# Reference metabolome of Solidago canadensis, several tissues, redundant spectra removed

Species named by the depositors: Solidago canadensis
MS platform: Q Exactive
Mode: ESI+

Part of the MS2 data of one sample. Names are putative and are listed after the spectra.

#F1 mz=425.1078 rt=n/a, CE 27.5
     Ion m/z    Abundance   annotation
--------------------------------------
    177.0547          100   C10H9O3+
    145.0285           52    C9H5O2+
    117.0338           21     C8H5O+
    425.1075            8 C19H21O11+ (precursor)
    109.0288            8    C6H5O2+
     85.0291            7    C4H5O2+
     89.0392            7      C7H5+
    149.0598            7    C9H9O2+
     81.0342            5     C5H5O+
    381.1883            5
    127.0392            5    C6H7O3+
     69.0343            5     C4H5O+
     97.0290            5    C5H5O2+
#F2 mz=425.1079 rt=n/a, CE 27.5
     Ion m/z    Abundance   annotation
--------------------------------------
    177.0548          100   C10H9O3+
    145.0285           55    C9H5O2+
    117.0339           23     C8H5O+
    425.1085           10 C19H21O11+ (precursor)
    109.0288            9    C6H5O2+
     89.0392            8      C7H5+
     81.0342            7     C5H5O+
    149.0600            7    C9H9O2+
    127.0393            6    C6H7O3+
     69.0343            4     C4H5O+
#F3 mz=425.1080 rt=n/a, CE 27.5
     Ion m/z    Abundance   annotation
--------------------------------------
    177.0547          100   C10H9O3+
    145.0285           54    C9H5O2+
    117.0338           23     C8H5O+
    109.0288           10    C6H5O2+
    425.1082            9 C19H21O11+ (precursor)
     89.0392            8      C7H5+
    149.0599            8    C9H9O2+
    127.0392            6    C6H7O3+
     81.0342            6     C5H5O+
     69.0343            4     C4H5O+
     97.0290            4    C5H5O2+
#F4 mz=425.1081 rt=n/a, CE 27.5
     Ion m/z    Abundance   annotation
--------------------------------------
    177.0547          100   C10H9O3+
    145.0285           56    C9H5O2+
    117.0338           24     C8H5O+
    109.0288            9    C6H5O2+
    425.1093            9 C19H21O11+ (precursor)
    149.0598            8    C9H9O2+
     89.0391            8      C7H5+
    289.0531            7
     81.0342            7     C5H5O+
    127.0392            6    C6H7O3+
     97.0289            5    C5H5O2+
     69.0343            5     C4H5O+
#F5 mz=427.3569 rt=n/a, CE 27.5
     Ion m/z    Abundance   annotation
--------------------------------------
    409.3464          100 C29H45O+ loss of H2O
     83.0862           71     C6H11+
     69.0707           31      C5H9+
     55.0551           29      C4H7+
    427.3574           25 C29H47O2+ (precursor)
     95.0861           17     C7H11+
     81.0706           14      C6H9+
    133.1012           11    C10H13+
     57.0708           10      C4H9+
    109.1015            9     C8H13+
    105.0702            8      C8H9+
     97.1017            7     C7H13+
     71.0862            7     C5H11+
     67.0550            7      C5H7+
    410.3505            7
     93.0704            7      C7H9+
    107.0860            7     C8H11+
    271.2061            7   C19H27O+
     91.0547            6      C7H7+
    119.0857            6     C9H11+
    121.1016            6     C9H13+
    253.1951            5    C19H25+
#F6 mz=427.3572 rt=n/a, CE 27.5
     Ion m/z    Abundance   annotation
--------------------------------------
     83.0862          100     C6H11+
     55.0551           54      C4H7+
    427.3584           50 C29H47O2+ (precursor)
     69.0706           44      C5H9+
     95.0861           31     C7H11+
     81.0707           25      C6H9+
    289.2155           21
     93.0706           20      C7H9+
    409.3476           18 C29H45O+ loss of H2O
     57.0708           17      C4H9+
    109.1015           15     C8H13+
     67.0550           15      C5H7+
    123.1172           12     C9H15+
     97.1020           12     C7H13+
    107.0858           11     C8H11+
    133.1014           10    C10H13+
     71.0863           10     C5H11+
     91.0548            9      C7H7+
     79.0549            9      C6H7+
    119.0860            8     C9H11+
    135.1171            8    C10H15+
    105.0703            7      C8H9+
#F7 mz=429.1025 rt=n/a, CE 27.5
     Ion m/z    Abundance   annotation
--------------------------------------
    163.0390          100    C9H7O3+
    135.0440           15    C8H7O2+
    411.0927           13 C18H19O11+ loss of H2O
    145.0284           11    C9H5O2+
    127.0391            9    C6H7O3+
     97.0288            8    C5H5O2+
    109.0288            7    C6H5O2+
     89.0391            7      C7H5+
    117.0336            6     C8H5O+
     81.0341            5     C5H5O+
    339.1934            5
    181.0496            4    C9H9O4+
#F8 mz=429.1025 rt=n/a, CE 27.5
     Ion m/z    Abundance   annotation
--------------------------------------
    163.0390          100    C9H7O3+
    135.0441           15    C8H7O2+
    411.0920           15 C18H19O11+ loss of H2O
    145.0283           11    C9H5O2+
    109.0287            8    C6H5O2+
     97.0288            7    C5H5O2+
    127.0391            7    C6H7O3+
    117.0339            6     C8H5O+
    181.0494            5    C9H9O4+
     81.0340            4     C5H5O+
#F9 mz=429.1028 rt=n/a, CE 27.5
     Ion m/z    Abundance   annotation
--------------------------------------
    163.0390          100    C9H7O3+
    135.0442           18    C8H7O2+
    145.0284           13    C9H5O2+
    411.0921           12 C18H19O11+ loss of H2O
    351.1224           10
    109.0288            8    C6H5O2+
     97.0290            8    C5H5O2+
    127.0390            8    C6H7O3+
    337.1069            7
    117.0337            6     C8H5O+
     81.0341            6     C5H5O+
    319.0976            6
     89.0391            5      C7H5+
    181.0496            4    C9H9O4+
    291.1021            4
    167.0707            4   C9H11O3+
#F10 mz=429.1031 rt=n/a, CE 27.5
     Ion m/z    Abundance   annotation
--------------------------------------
    163.0392          100    C9H7O3+
    135.0442           18    C8H7O2+
    411.0930           12 C18H19O11+ loss of H2O
    145.0286           11    C9H5O2+
    109.0289           11    C6H5O2+
    127.0392            9    C6H7O3+
     97.0290            9    C5H5O2+
    117.0339            7     C8H5O+
     81.0342            6     C5H5O+
     89.0393            6      C7H5+
    181.0499            5    C9H9O4+
    135.0805            4    C9H11O+
#F11 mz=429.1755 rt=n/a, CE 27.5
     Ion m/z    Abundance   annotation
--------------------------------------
    181.1223          100  C11H17O2+
    121.1014           79     C9H13+
     93.0704           77      C7H9+
    163.1118           67   C11H15O+
    121.0650           45     C8H9O+
    107.0859           37     C8H11+
    145.1011           35    C11H13+
    429.1736           33 C20H29O10+ (precursor)
    135.1169           28    C10H15+
     91.0547           26      C7H7+
     85.0291           23    C4H5O2+
    127.0391           21    C6H7O3+
     79.0549           20      C6H7+
     69.0343           20     C4H5O+
    105.0703           18      C8H9+
     81.0705           12      C6H9+
     97.0290           12    C5H5O2+
    105.0188           11    C3H5O4+
     81.0341           11     C5H5O+
    109.0290           10    C6H5O2+
    385.1847           10
    163.0393           10    C9H7O3+
#F12 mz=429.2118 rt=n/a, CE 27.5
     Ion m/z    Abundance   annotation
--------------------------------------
     81.0343          100     C5H5O+
     95.0498           54     C6H7O+
    267.1593           49  C15H23O4+
     97.0290           48    C5H5O2+
    429.2143           47 C21H33O9+ (precursor)
    235.1328           45  C14H19O3+
     85.0291           41    C4H5O2+
    193.1226           38  C12H17O2+
     91.0546           37      C7H7+
     61.0293           33    C2H5O2+
     81.0707           30      C6H9+
     69.0344           30     C4H5O+
     79.0550           29      C6H7+
     57.0344           26     C3H5O+
    119.0859           25     C9H11+
    211.1332           25  C12H19O3+
     67.0551           23      C5H7+
    309.1701           23  C17H25O5+
    147.0805           22   C10H11O+
     93.0706           21      C7H9+
    127.0393           20    C6H7O3+
    105.0703           20      C8H9+
#F13 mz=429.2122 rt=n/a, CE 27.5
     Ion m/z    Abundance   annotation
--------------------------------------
    429.2123          100 C21H33O9+ (precursor)
    211.1330           88  C12H19O3+
     81.0342           74     C5H5O+
    193.1226           51  C12H17O2+
     97.0290           43    C5H5O2+
     69.0343           26     C4H5O+
     95.0497           23     C6H7O+
     85.0291           22    C4H5O2+
     81.0706           20      C6H9+
     91.0548           19      C7H7+
    105.0703           19      C8H9+
    285.1694           17  C15H25O5+
     83.0498           16     C5H7O+
     79.0550           16      C6H7+
     57.0344           16     C3H5O+
     67.0551           16      C5H7+
    127.0392           15    C6H7O3+
    147.1169           15    C11H15+
    109.0290           14    C6H5O2+
     83.0862           14     C6H11+
    119.0858           14     C9H11+
    157.1011           13    C12H13+
#F14 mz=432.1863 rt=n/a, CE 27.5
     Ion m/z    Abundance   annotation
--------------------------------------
     85.0290          100    C4H5O2+
    127.0391           92    C6H7O3+
    105.0186           72    C3H5O4+
     97.0289           68    C5H5O2+
    145.0497           46    C6H9O4+
     87.0083           43    C3H3O3+
    109.0288           42    C6H5O2+
     69.0342           32     C4H5O+
     81.0341           26     C5H5O+
    159.0289           23    C6H7O5+
    231.0497           21   C9H11O7+
     99.0446           17    C5H7O2+
    167.1068           14  C10H15O2+
    149.0963           13   C10H13O+
    249.0606           12   C9H13O8+
     53.0396           10      C4H5+
     73.0292            8    C3H5O2+
     55.0187            8     C3H3O+
     61.0291            8    C2H5O2+
    213.0394            8    C9H9O6+
    118.0866            7
     57.0342            6     C3H5O+
#F15 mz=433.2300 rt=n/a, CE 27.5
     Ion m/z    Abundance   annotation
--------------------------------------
    127.0392          100    C6H7O3+
     74.0608           19    C3H8NO+
     86.0971           17    C5H12N+
    191.1027           15 C7H15N2O4+
    272.1130           11 C12H18NO6+
     84.0451           10    C4H6NO+
    215.1391            9 C10H19N2O3+
    147.0441            8    C9H7O2+
     85.0291            8    C4H5O2+
    102.0554            6   C4H8NO2+
     97.0289            5    C5H5O2+
    397.2078            5 C18H29N4O6+ loss of 2 H2O
     59.0612            5    C2H7N2+
     99.0447            5    C5H7O2+
    132.0444            5    C8H6NO+
     69.0343            5     C4H5O+
    145.0496            4    C6H9O4+
    103.0394            4    C4H7O3+
    197.1283            4 C10H17N2O2+
    243.1341            4 C11H19N2O4+
#F16 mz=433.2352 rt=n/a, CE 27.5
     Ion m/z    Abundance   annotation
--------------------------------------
    335.2580          100 C21H35O3+ loss of H3PO4
     98.9847           68     H4O4P+
     81.0706           56      C6H9+
     67.0551           50      C5H7+
    261.2216           44   C18H29O+
     95.0861           43     C7H11+
     93.0705           37      C7H9+
     79.0550           26      C6H7+
    107.0861           23     C8H11+
    109.1015           21     C8H13+
    316.1992           20
    105.0703           19      C8H9+
    121.1015           17     C9H13+
    135.1168           16    C10H15+
    149.1326           16    C11H17+
     91.0549           15      C7H7+
     55.0551           13      C4H7+
    159.1170           13    C12H15+
    243.2115           12    C18H27+
    119.0858           12     C9H11+
    131.0859           11    C10H11+
    173.0211           11  C3H10O6P+
#F17 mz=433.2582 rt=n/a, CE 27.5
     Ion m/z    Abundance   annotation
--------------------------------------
    135.0805          100    C9H11O+
    415.2475           80 C25H35O5+ loss of H2O
    109.1015           74     C8H13+
    229.1223           56  C15H17O2+
    299.2003           55  C20H27O2+
     95.0497           49     C6H7O+
     67.0550           48      C5H7+
    257.1899           48   C18H25O+
    119.0857           37     C9H11+
    107.0858           30     C8H11+
    133.1012           26    C10H13+
    105.0704           23      C8H9+
     95.0860           23     C7H11+
    203.1436           23   C14H19O+
    175.1118           22   C12H15O+
    159.1173           22    C12H15+
    161.0958           22   C11H13O+
    271.2054           20   C19H27O+
    187.1117           20   C13H15O+
    387.2528           20 C24H35O4+ loss of CH2O2
    121.1013           20     C9H13+
     81.0707           18      C6H9+
#F18 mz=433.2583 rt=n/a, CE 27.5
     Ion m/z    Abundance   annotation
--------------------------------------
     83.0497          100     C5H7O+
     55.0551           79      C4H7+
    333.2058           66  C20H29O4+
    315.1948           58
     95.0860           57     C7H11+
    135.0803           55    C9H11O+
     93.0704           50      C7H9+
    107.0859           42     C8H11+
     81.0705           41      C6H9+
     67.0550           41      C5H7+
    297.1849           40  C20H25O2+
    119.0857           39     C9H11+
    105.0701           39      C8H9+
    145.1009           33    C11H13+
    335.2584           31 C21H35O3+ loss of C4H2O3
    121.1013           30     C9H13+
    133.1013           30    C10H13+
     91.0547           29      C7H7+
    109.1015           28     C8H13+
     79.0549           28      C6H7+
    159.1170           27    C12H15+
    131.0854           26    C10H11+
#F19 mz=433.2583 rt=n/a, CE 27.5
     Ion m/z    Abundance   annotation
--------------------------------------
     83.0498          100     C5H7O+
    205.1586           88   C14H21O+
    187.1484           87    C14H19+
    133.1012           81    C10H13+
     55.0551           77      C4H7+
    119.0858           53     C9H11+
    315.1959           46  C20H27O3+
     95.0860           42     C7H11+
    145.1010           41    C11H13+
    316.1990           41
    189.1638           40    C14H21+
    121.1014           39     C9H13+
    105.0702           39      C8H9+
    107.0859           38     C8H11+
    135.0805           34    C9H11O+
     81.0706           28      C6H9+
     93.0706           28      C7H9+
    135.1170           27    C10H15+
    333.2052           25
    109.1016           25     C8H13+
    157.1009           24    C12H13+
    297.1848           24  C20H25O2+
#F20 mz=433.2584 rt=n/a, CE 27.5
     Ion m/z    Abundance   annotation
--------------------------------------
     83.0497          100     C5H7O+
    315.1943           94
     55.0550           76      C4H7+
    135.0805           72    C9H11O+
     95.0860           67     C7H11+
    333.2064           67  C20H29O4+
    119.0857           58     C9H11+
    297.1852           57  C20H25O2+
    133.1015           47    C10H13+
    105.0699           47      C8H9+
    163.1118           44   C11H15O+
    107.0861           44     C8H11+
     81.0706           39      C6H9+
    145.1008           38    C11H13+
    121.1015           36     C9H13+
    159.1171           36    C12H15+
     93.0704           35      C7H9+
    147.0441           35    C9H7O2+
    157.1011           35    C12H13+
    131.0858           31    C10H11+
    143.0854           31    C11H11+
     91.0548           30      C7H7+
#F21 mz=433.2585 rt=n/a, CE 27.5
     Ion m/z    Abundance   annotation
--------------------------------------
    109.1016          100     C8H13+
    299.2006           94  C20H27O2+
    135.0806           88    C9H11O+
    257.1902           49   C18H25O+
     95.0498           42     C6H7O+
     67.0550           42      C5H7+
    107.0859           36     C8H11+
    229.1228           35  C15H17O2+
     95.0859           32     C7H11+
    415.2485           31 C25H35O5+ loss of H2O
    119.0856           31     C9H11+
    133.1014           28    C10H13+
    145.1012           25    C11H13+
    271.2056           25   C19H27O+
    105.0702           24      C8H9+
     93.0705           24      C7H9+
    159.1169           23    C12H15+
     99.0444           22    C5H7O2+
    171.1165           21    C13H15+
    121.1014           21     C9H13+
     81.0707           20      C6H9+
    161.0958           19   C11H13O+
#F22 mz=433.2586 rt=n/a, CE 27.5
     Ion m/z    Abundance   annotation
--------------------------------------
    297.1847          100  C20H25O2+
    135.0806           91    C9H11O+
    147.0442           85    C9H7O2+
     83.0498           82     C5H7O+
    315.1950           65  C20H27O3+
     95.0861           65     C7H11+
    107.0859           52     C8H11+
    119.0858           51     C9H11+
     67.0550           46      C5H7+
    105.0703           45      C8H9+
    109.1015           43     C8H13+
     81.0704           40      C6H9+
    133.1013           37    C10H13+
    269.1900           36   C19H25O+
     91.0548           35      C7H7+
     55.0551           34      C4H7+
    159.1167           31    C12H15+
     93.0704           31      C7H9+
    119.0493           29     C8H7O+
    145.1012           26    C11H13+
    287.1999           25
    131.0855           24    C10H11+
#F23 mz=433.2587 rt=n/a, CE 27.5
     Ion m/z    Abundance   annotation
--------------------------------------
    317.2119          100  C20H29O3+
    119.0858           61     C9H11+
    299.2006           55  C20H27O2+
     93.0706           48      C7H9+
     95.0861           46     C7H11+
    109.1016           43     C8H13+
    107.0859           42     C8H11+
     81.0706           41      C6H9+
    105.0704           41      C8H9+
    147.1169           37    C11H15+
    121.1012           31     C9H13+
    133.1015           31    C10H13+
     67.0549           31      C5H7+
    145.1013           30    C11H13+
     97.0655           30     C6H9O+
     91.0549           29      C7H7+
    159.1173           27    C12H15+
     79.0550           21      C6H7+
    163.0388           21    C9H7O3+
    135.1170           20    C10H15+
     69.0707           20      C5H9+
    131.0854           17    C10H11+
#F24 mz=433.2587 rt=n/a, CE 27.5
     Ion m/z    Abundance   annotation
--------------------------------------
    317.2112          100  C20H29O3+
    299.2005           68  C20H27O2+
    119.0859           59     C9H11+
     95.0861           48     C7H11+
    133.1014           46    C10H13+
    107.0860           45     C8H11+
    109.1017           42     C8H13+
    105.0703           40      C8H9+
     81.0706           38      C6H9+
     93.0703           37      C7H9+
     67.0551           34      C5H7+
    147.1172           33    C11H15+
    159.1167           31    C12H15+
    145.1012           30    C11H13+
     91.0548           26      C7H7+
    121.1011           24     C9H13+
    111.0445           21    C6H7O2+
    131.0862           20    C10H11+
    137.0959           19    C9H13O+
    173.1325           19    C13H17+
    171.1167           18    C13H15+
     79.0549           18      C6H7+
#F25 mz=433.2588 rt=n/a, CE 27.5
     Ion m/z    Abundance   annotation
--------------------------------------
     83.0498          100     C5H7O+
     55.0551           50      C4H7+
    315.1955           27  C20H27O3+
    135.0806           19    C9H11O+
    119.0858           17     C9H11+
    107.0860           17     C8H11+
    121.1015           14     C9H13+
    297.1849           13  C20H25O2+
    287.1996           12
     93.0704           12      C7H9+
    105.0703           12      C8H9+
    333.2054           11
    133.1013           11    C10H13+
     95.0861           10     C7H11+
     81.0706            9      C6H9+
    171.1168            9    C13H15+
    157.1013            8    C12H13+
    109.1015            8     C8H13+
    145.1015            8    C11H13+
    159.1167            8    C12H15+
     91.0548            8      C7H7+
    213.1272            7   C15H17O+

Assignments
F1 (425.1078): The ion is C19H21O11+. Class: Cinnamic acids and derivatives.
F2 (425.1079): The ion is C19H21O11+. Class: Cinnamic acids and derivatives.
F3 (425.1080): The ion is C19H21O11+. Class: Cinnamic acids and derivatives.
F4 (425.1081): The ion is C19H21O11+. Class: Cinnamic acids and derivatives.
F5 (427.3569): Likely formula C29H46O2 ([M+H]+, ion C29H47O2+). Class: Steroids and steroid derivatives.
Structure candidates for C29H46O2 [M+H]+, most likely first: 6-Hydroxystigmasta-4,22-dien-3-one, CCC(C=CC(C)C1CCC2C3CC(O)C4=CC(=O)CCC4(C)C3CCC12C)C(C)C 10%; 7-Oxostigmasterol, CCC(C=CC(C)C1CCC2C3C(=O)C=C4CC(O)CCC4(C)C3CCC12C)C(C)C 10%; CCC(C=CC(C)C1CCC2C3CC(=O)C4CC5OC5CC4(C)C3CCC12C)C(C)C 7%; CCC(C=CC(C)C1CCC2C3CC=C4CC(O)CC(=O)C4(C)C3CCC12C)C(C)C 4%; something else 69%
F6 (427.3572): Likely formula C29H46O2 ([M+H]+, ion C29H47O2+). Class: Steroids and steroid derivatives.
Structure candidates for C29H46O2 [M+H]+, most likely first: 6-Hydroxystigmasta-4,22-dien-3-one, CCC(C=CC(C)C1CCC2C3CC(O)C4=CC(=O)CCC4(C)C3CCC12C)C(C)C 10%; 7-Oxostigmasterol, CCC(C=CC(C)C1CCC2C3C(=O)C=C4CC(O)CCC4(C)C3CCC12C)C(C)C 10%; CCC(C=CC(C)C1CCC2C3CC(=O)C4CC5OC5CC4(C)C3CCC12C)C(C)C 7%; CCC(C=CC(C)C1CCC2C3CC=C4CC(O)CC(=O)C4(C)C3CCC12C)C(C)C 4%; something else 69%
F7 (429.1025): The ion is C18H21O12+.
F8 (429.1025): The ion is C18H21O12+.
F9 (429.1028): Likely formula C18H20O12 ([M+H]+, ion C18H21O12+).
F10 (429.1031): The ion is C18H21O12+.
F11 (429.1755): Likely formula C20H28O10 ([M+H]+, ion C20H29O10+).
F12 (429.2118): The ion is C21H33O9+.
F13 (429.2122): The ion is C21H33O9+.
F14 (432.1863): The ion is C19H30NO10+. Class: Prenol lipids.
F15 (433.2300): Likely formula C18H32N4O8 ([M+H]+, ion C18H33N4O8+).
F16 (433.2352): Likely formula C21H37O7P ([M+H]+, ion C21H38O7P+). Class: Glycerophospholipids.
F17 (433.2582): The ion is C25H37O6+.
F18 (433.2583): The ion is C25H37O6+. Class: Prenol lipids.
F19 (433.2583): The ion is C25H37O6+. Class: Prenol lipids.
F20 (433.2584): The ion is C25H37O6+. Class: Prenol lipids.
F21 (433.2585): The ion is C25H37O6+.
F22 (433.2586): Likely formula C25H36O6 ([M+H]+, ion C25H37O6+). Class: Prenol lipids.
F23 (433.2587): The ion is C25H37O6+. Class: Prenol lipids.
F24 (433.2587): The ion is C25H37O6+. Class: Prenol lipids.
F25 (433.2588): The ion is C25H37O6+. Class: Prenol lipids.
